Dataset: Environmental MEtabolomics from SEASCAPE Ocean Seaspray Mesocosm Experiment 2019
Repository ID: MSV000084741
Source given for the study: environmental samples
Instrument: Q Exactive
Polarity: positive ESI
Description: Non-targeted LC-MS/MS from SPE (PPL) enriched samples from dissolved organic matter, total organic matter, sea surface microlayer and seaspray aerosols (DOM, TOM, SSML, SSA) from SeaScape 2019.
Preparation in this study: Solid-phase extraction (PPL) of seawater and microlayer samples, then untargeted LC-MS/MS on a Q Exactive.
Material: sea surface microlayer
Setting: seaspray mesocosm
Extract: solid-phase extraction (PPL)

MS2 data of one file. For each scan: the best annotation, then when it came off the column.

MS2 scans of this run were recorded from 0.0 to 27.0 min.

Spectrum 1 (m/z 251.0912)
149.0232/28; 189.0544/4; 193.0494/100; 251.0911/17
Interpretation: The ion is C13H15O5+. Class: Benzene and substituted derivatives. RT 9.77 min.
Peak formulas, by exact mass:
  149.0232 C8H5O3+
  189.0544 C11H9O3+ (loss of C2H6O2)
  193.0494 C10H9O4+ (loss of C3H6O)
  251.0911 C13H15O5+ precursor

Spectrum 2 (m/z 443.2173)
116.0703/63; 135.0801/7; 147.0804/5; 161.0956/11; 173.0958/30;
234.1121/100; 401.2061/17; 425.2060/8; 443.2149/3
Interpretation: The ion is C24H31N2O6+. RT 11.95 min.
Peak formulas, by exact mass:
  116.0703 C5H10NO2+
  135.0801 C9H11O+
  147.0804 C10H11O+
  161.0956 C11H13O+
  173.0958 C12H13O+
  234.1121 C13H16NO3+
  401.2061 C22H29N2O5+ (loss of C2H2O)
  425.2060 C24H29N2O5+ (loss of H2O)
  443.2149 C24H31N2O6+ precursor

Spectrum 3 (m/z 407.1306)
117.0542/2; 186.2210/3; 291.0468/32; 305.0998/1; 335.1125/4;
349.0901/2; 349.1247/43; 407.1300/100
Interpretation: Likely formula C18H24O9 ([M+Na]+, ion C18H24NaO9+). Class: Benzene and substituted derivatives. RT 10.45 min.
Peak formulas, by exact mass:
  117.0542 C5H9O3+
  291.0468 C12H12NaO7+
  335.1125 C17H19O7+ (loss of CH5NaO2)
  349.1247 C16H22NaO7+ (loss of C2H2O2)
  407.1300 C18H24NaO9+ precursor

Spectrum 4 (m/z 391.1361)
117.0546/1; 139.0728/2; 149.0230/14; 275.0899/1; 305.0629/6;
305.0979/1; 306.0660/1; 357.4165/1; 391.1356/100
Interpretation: Likely formula C18H24O8 ([M+Na]+, ion C18H24NaO8+). RT 13.25 min.
Chance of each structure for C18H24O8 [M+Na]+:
  O=C1OCCOCCOCCOCCOCCOC(=O)c2cccc1c2 (13%)
  O=C1OCCOCCOCCOCCOCCOC(=O)c2ccc1cc2 (4%)
  O=C1OCCOCCOCCOCCOCCOC(=O)c2ccccc21 (in silico) (3%)
  none of these (80%)
Peak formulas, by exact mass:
  117.0546 C5H9O3+
  139.0728 C6H12NaO2+
  149.0230 C8H5O3+
  275.0899 C15H15O5+
  305.0629 C13H14NaO7+ (loss of C5H10O)
  391.1356 C18H24NaO8+ precursor

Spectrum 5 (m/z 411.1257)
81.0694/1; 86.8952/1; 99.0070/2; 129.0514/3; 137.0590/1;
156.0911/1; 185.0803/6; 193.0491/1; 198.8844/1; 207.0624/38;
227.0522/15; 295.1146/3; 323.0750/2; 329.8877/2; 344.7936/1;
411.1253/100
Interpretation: Likely formula C17H24O10 ([M+Na]+, ion C17H24NaO10+). RT 9.92 min.
Peak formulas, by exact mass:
  99.0070 C4H3O3+
  129.0514 C4H10NaO3+
  185.0803 C9H13O4+
  207.0624 C9H12NaO4+
  227.0522 C8H12NaO6+
  295.1146 C13H20NaO6+
  323.0750 C15H15O8+ (loss of C2H9NaO2)
  411.1253 C17H24NaO10+ precursor

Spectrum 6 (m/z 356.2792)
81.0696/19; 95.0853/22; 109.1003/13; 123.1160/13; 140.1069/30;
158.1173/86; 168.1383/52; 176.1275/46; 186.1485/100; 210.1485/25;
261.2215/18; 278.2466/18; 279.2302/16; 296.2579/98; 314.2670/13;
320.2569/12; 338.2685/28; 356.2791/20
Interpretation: The ion is C20H38NO4+. RT 17.52 min.
Peak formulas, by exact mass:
  81.0696 C6H9+
  95.0853 C7H11+
  109.1003 C8H13+
  123.1160 C9H15+
  140.1069 C8H14NO+
  158.1173 C8H16NO2+
  168.1383 C10H18NO+
  176.1275 C8H18NO3+
  186.1485 C10H20NO2+
  210.1485 C12H20NO2+
  261.2215 C18H29O+ (loss of C2H9NO3)
  278.2466 C18H32NO+ (loss of C2H6O3)
  296.2579 C18H34NO2+ (loss of C2H4O2)
  320.2569 C20H34NO2+ (loss of 2 H2O)
  338.2685 C20H36NO3+ (loss of H2O)
  356.2791 C20H38NO4+ precursor

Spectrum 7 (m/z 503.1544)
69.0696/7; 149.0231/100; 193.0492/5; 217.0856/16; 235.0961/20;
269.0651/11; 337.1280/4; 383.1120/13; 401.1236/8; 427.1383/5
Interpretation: The ion is C25H27O11+. RT 15.04 min.
Peak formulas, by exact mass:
  69.0696 C5H9+
  149.0231 C8H5O3+
  193.0492 C10H9O4+
  217.0856 C13H13O3+
  235.0961 C13H15O4+
  269.0651 C12H13O7+
  383.1120 C21H19O7+
  401.1236 C21H21O8+
  427.1383 C23H23O8+ (loss of C2H4O3)

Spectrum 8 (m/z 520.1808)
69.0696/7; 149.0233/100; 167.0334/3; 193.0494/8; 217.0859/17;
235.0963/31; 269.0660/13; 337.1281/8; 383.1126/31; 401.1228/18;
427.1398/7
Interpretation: Likely formula C25H26O11 ([M+NH4]+, ion C25H30NO11+). RT 15.05 min.
Peak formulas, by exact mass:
  69.0696 C5H9+
  149.0233 C8H5O3+
  193.0494 C10H9O4+
  217.0859 C13H13O3+
  235.0963 C13H15O4+
  337.1281 C17H21O7+
  383.1126 C21H19O7+
  401.1228 C21H21O8+

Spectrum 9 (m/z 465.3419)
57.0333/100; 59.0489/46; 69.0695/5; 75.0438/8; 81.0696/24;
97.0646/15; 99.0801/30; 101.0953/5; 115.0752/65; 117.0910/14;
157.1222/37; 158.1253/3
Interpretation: The ion is C24H49O8+. RT 16.69 min.
Peak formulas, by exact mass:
  57.0333 C3H5O+
  59.0489 C3H7O+
  69.0695 C5H9+
  75.0438 C3H7O2+
  81.0696 C6H9+
  97.0646 C6H9O+
  99.0801 C6H11O+
  101.0953 C6H13O+
  115.0752 C6H11O2+
  117.0910 C6H13O2+
  157.1222 C9H17O2+

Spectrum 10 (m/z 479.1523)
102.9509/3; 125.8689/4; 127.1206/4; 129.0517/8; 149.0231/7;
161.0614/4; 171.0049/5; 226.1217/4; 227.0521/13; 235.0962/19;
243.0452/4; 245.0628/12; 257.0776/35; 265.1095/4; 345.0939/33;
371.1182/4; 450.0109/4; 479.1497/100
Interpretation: Likely formula C21H28O11 ([M+Na]+, ion C21H28NaO11+). RT 10.94 min.
Peak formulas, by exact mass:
  129.0517 C4H10NaO3+
  149.0231 C8H5O3+
  227.0521 C8H12NaO6+
  235.0962 C13H15O4+
  245.0628 C8H14NaO7+
  257.0776 C13H14NaO4+
  345.0939 C16H18NaO7+
  479.1497 C21H28NaO11+ precursor

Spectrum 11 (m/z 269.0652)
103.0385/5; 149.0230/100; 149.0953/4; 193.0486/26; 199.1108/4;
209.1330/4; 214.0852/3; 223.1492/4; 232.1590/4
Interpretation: Likely formula C12H12O7 ([M+H]+, ion C12H13O7+). RT 11.18 min.
Peak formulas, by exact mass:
  103.0385 C4H7O3+
  149.0230 C8H5O3+
  193.0486 C10H9O4+ (loss of C2H4O3)

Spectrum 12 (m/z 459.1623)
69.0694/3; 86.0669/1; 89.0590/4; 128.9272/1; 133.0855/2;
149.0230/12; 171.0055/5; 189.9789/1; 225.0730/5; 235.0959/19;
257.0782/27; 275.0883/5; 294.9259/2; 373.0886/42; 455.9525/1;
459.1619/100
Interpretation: Likely formula C22H28O9 ([M+Na]+, ion C22H28NaO9+). RT 14.76 min.
Peak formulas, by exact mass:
  69.0694 C5H9+
  89.0590 C4H9O2+
  133.0855 C6H13O3+
  149.0230 C8H5O3+
  225.0730 C9H14NaO5+
  235.0959 C13H15O4+
  257.0782 C13H14NaO4+
  275.0883 C13H16NaO5+
  373.0886 C17H18NaO8+ (loss of C5H10O)
  459.1619 C22H28NaO9+ precursor

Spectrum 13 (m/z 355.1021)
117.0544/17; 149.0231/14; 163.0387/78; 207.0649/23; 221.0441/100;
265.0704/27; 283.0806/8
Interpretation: The ion is C16H19O9+. RT 12.79 min.
Peak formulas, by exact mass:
  117.0544 C5H9O3+
  149.0231 C8H5O3+
  163.0387 C9H7O3+
  207.0649 C11H11O4+
  221.0441 C11H9O5+
  265.0704 C13H13O6+ (loss of C3H6O3)
  283.0806 C13H15O7+ (loss of C3H4O2)

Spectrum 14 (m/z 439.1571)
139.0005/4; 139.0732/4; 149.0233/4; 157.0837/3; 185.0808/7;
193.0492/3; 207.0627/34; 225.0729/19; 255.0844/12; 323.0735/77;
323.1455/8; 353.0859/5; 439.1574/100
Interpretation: Likely formula C19H28O10 ([M+Na]+, ion C19H28NaO10+). Class: Carboxylic acids and derivatives. RT 11.99 min.
Peak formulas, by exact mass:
  139.0005 C4H4NaO4+
  139.0732 C6H12NaO2+
  149.0233 C8H5O3+
  185.0808 C9H13O4+
  207.0627 C9H12NaO4+
  225.0729 C9H14NaO5+
  323.0735 C13H16NaO8+
  323.1455 C15H24NaO6+
  439.1574 C19H28NaO10+ precursor

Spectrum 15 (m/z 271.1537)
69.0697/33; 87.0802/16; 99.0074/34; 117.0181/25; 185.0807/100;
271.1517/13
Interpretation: Tentative composition C14H23O5+. RT 9.83 min.
Peak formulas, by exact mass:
  69.0697 C5H9+
  87.0802 C5H11O+
  99.0074 C4H3O3+
  117.0181 C4H5O4+
  185.0807 C9H13O4+ (loss of C5H10O)
  271.1517 C14H23O5+ precursor

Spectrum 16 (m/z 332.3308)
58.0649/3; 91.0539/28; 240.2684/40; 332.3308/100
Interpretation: The ion is C23H42N+. Class: Benzene and substituted derivatives. RT 17.47 min.
Peak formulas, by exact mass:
  58.0649 C3H8N+
  91.0539 C7H7+
  240.2684 C16H34N+ (loss of C7H8)
  332.3308 C23H42N+ precursor

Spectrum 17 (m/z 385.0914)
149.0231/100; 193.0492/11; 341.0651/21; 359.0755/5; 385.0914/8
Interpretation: The ion is C20H17O8+. RT 11.63 min.
Peak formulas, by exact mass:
  149.0231 C8H5O3+
  193.0492 C10H9O4+
  341.0651 C18H13O7+ (loss of C2H4O)
  359.0755 C18H15O8+ (loss of C2H2)
  385.0914 C20H17O8+ precursor

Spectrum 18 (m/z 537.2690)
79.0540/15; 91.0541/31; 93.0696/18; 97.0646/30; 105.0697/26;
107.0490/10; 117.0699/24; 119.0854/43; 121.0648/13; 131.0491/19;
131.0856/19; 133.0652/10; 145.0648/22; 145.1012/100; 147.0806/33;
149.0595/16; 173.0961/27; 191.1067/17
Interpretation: The ion is C28H41O10+. RT 13.96 min.
Peak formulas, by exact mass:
  79.0540 C6H7+
  91.0541 C7H7+
  93.0696 C7H9+
  97.0646 C6H9O+
  105.0697 C8H9+
  107.0490 C7H7O+
  117.0699 C9H9+
  119.0854 C9H11+
  121.0648 C8H9O+
  131.0491 C9H7O+
  131.0856 C10H11+
  133.0652 C9H9O+
  145.0648 C10H9O+
  145.1012 C11H13+
  147.0806 C10H11O+
  149.0595 C9H9O2+
  173.0961 C12H13O+
  191.1067 C12H15O2+

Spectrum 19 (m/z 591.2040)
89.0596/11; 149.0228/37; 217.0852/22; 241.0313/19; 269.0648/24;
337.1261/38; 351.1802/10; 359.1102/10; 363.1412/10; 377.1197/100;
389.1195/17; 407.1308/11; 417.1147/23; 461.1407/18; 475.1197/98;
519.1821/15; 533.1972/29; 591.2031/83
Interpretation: Likely formula C27H36O13 ([M+Na]+, ion C27H36NaO13+). RT 14.59 min.
Peak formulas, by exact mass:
  89.0596 C4H9O2+
  149.0228 C8H5O3+
  217.0852 C13H13O3+
  241.0313 C8H10NaO7+
  269.0648 C12H13O7+
  337.1261 C15H22NaO7+
  351.1802 C19H27O6+
  359.1102 C17H20NaO7+
  363.1412 C17H24NaO7+
  377.1197 C17H22NaO8+
  389.1195 C18H22NaO8+
  407.1308 C18H24NaO9+
  417.1147 C19H22NaO9+
  461.1407 C21H26NaO10+
  475.1197 C21H24NaO11+
  519.1821 C24H32NaO11+ (loss of C3H4O2)
  533.1972 C25H34NaO11+ (loss of C2H2O2)
  591.2031 C27H36NaO13+ precursor

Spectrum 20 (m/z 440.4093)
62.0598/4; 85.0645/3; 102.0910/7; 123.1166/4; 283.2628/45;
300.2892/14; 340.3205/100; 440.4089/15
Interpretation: Likely formula C27H53NO3 ([M+H]+, ion C27H54NO3+). Class: Fatty Acyls. RT 17.75 min.
Chance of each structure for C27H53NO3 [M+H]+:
  CCCCCCCCCCCCCCCC(=O)OCCN1C(C)(C)CC(O)CC1(C)C (in silico) (20%)
  none of these (80%)
Peak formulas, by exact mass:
  102.0910 C5H12NO+
  283.2628 C18H35O2+
  300.2892 C18H38NO2+
  340.3205 C21H42NO2+
  440.4089 C27H54NO3+ precursor

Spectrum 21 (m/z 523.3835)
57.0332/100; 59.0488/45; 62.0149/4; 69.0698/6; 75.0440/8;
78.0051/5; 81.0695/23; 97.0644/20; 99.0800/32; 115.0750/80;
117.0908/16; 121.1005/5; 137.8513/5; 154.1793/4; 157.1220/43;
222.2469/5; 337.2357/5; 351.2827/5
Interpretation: Likely formula C27H54O9 ([M+H]+, ion C27H55O9+). RT 17.73 min.
Chance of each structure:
  PPG (9), CC(O)COC(C)COC(C)COC(C)COC(C)COC(C)COC(C)COC(C)COC(C)CO as [M+H-H2O]+ (16%)
  C=CCOCC(C)OCC(C)OCC(C)OCC(C)OCC(C)OCC(C)OCC(C)OCC(C)O as [M+H]+ (in silico) (14%)
  C=CCOC(C)COC(C)COC(C)COC(C)COC(C)COC(C)COC(C)COC(C)CO as [M+H]+ (in silico) (3%)
  none of these (67%)
Peak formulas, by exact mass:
  57.0332 C3H5O+
  59.0488 C3H7O+
  69.0698 C5H9+
  75.0440 C3H7O2+
  81.0695 C6H9+
  97.0644 C6H9O+
  99.0800 C6H11O+
  115.0750 C6H11O2+
  117.0908 C6H13O2+
  121.1005 C9H13+
  157.1220 C9H17O2+

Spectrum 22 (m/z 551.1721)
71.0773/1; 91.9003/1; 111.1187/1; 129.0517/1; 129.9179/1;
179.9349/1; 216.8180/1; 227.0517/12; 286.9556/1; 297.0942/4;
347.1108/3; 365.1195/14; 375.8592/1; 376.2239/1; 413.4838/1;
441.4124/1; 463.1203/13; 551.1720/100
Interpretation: Likely formula C24H32O13 ([M+Na]+, ion C24H32NaO13+). RT 10.24 min.
Peak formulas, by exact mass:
  129.0517 C4H10NaO3+
  227.0517 C8H12NaO6+
  297.0942 C12H18NaO7+
  347.1108 C18H19O7+
  365.1195 C16H22NaO8+
  463.1203 C20H24NaO11+ (loss of C4H8O2)
  551.1720 C24H32NaO13+ precursor

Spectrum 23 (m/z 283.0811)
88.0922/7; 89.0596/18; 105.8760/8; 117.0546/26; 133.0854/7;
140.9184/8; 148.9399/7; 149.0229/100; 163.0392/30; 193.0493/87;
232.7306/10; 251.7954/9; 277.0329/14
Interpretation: Likely formula C13H14O7 ([M+H]+, ion C13H15O7+). Class: Benzene and substituted derivatives. RT 12.80 min.
Peak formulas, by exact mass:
  89.0596 C4H9O2+
  117.0546 C5H9O3+
  149.0229 C8H5O3+
  163.0392 C9H7O3+
  193.0493 C10H9O4+ (loss of C3H6O3)

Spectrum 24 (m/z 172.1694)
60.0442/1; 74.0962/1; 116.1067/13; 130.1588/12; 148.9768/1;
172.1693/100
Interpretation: Likely formula C10H21NO ([M+H]+, ion C10H22NO+). RT 13.10 min.
Chance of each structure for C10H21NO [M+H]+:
  N,N-Dibutylacetamide, CCCCN(CCCC)C(C)=O (17%)
  none of these (83%)
Peak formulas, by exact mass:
  60.0442 C2H6NO+
  116.1067 C6H14NO+ (loss of C4H8)
  130.1588 C8H20N+ (loss of C2H2O)
  172.1693 C10H22NO+ precursor

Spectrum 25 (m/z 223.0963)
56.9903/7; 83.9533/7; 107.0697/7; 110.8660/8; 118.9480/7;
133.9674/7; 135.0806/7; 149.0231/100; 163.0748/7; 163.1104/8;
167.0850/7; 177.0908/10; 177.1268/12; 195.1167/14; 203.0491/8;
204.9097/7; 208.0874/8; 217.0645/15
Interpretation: Likely formula C12H14O4 ([M+H]+, ion C12H15O4+). RT 14.01 min.
Chance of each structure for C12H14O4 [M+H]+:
  Diethyl phthalate, CCOC(=O)c1ccccc1C(=O)OCC (43%)
  Monobutyl phthalate, CCCCOC(=O)c1ccccc1C(=O)O (11%)
  none of these (46%)
Peak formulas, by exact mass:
  107.0697 C4H11O3+
  135.0806 C9H11O+ (loss of C3H4O3)
  149.0231 C8H5O3+ (loss of C4H10O)
  163.0748 C10H11O2+ (loss of C2H4O2)
  177.0908 C11H13O2+ (loss of CH2O2)

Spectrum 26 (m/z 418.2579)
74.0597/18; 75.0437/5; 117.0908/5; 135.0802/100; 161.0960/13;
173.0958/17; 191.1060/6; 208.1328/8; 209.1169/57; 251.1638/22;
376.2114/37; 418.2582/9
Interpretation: The ion is C24H36NO5+. Class: Benzene and substituted derivatives. RT 10.57 min.
Peak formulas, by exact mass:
  74.0597 C3H8NO+
  75.0437 C3H7O2+
  117.0908 C6H13O2+
  135.0802 C9H11O+
  161.0960 C11H13O+
  173.0958 C12H13O+
  191.1060 C12H15O2+
  208.1328 C12H18NO2+
  209.1169 C12H17O3+
  251.1638 C15H23O3+
  376.2114 C21H30NO5+ (loss of C3H6)
  418.2582 C24H36NO5+ precursor

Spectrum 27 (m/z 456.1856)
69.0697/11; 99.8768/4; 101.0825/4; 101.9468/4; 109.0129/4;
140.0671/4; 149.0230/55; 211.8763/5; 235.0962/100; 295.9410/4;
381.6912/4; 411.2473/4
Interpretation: The ion is C21H30NO10+. RT 12.34 min.
Peak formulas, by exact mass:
  69.0697 C5H9+
  109.0129 C2H5O5+
  149.0230 C8H5O3+
  235.0962 C13H15O4+

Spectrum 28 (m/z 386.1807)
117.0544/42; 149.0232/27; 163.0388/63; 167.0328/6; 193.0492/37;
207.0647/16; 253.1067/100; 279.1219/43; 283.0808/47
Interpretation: Likely formula C18H24O8 ([M+NH4]+, ion C18H28NO8+). Class: Benzene and substituted derivatives. RT 13.29 min.
Peak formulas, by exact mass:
  117.0544 C5H9O3+
  149.0232 C8H5O3+
  163.0388 C9H7O3+
  167.0328 C8H7O4+
  193.0492 C10H9O4+
  207.0647 C11H11O4+
  253.1067 C13H17O5+
  279.1219 C15H19O5+
  283.0808 C13H15O7+

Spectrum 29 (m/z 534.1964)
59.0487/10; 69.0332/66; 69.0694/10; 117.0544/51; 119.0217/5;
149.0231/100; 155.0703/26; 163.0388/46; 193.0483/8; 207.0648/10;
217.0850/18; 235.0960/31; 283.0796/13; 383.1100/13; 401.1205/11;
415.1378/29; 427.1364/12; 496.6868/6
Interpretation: Likely formula C26H28O11 ([M+NH4]+, ion C26H32NO11+). RT 17.07 min.
Peak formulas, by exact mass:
  59.0487 C3H7O+
  69.0332 C4H5O+
  69.0694 C5H9+
  117.0544 C5H9O3+
  149.0231 C8H5O3+
  155.0703 C8H11O3+
  163.0388 C9H7O3+
  193.0483 C10H9O4+
  207.0648 C11H11O4+
  217.0850 C13H13O3+
  235.0960 C13H15O4+
  415.1378 C22H23O8+
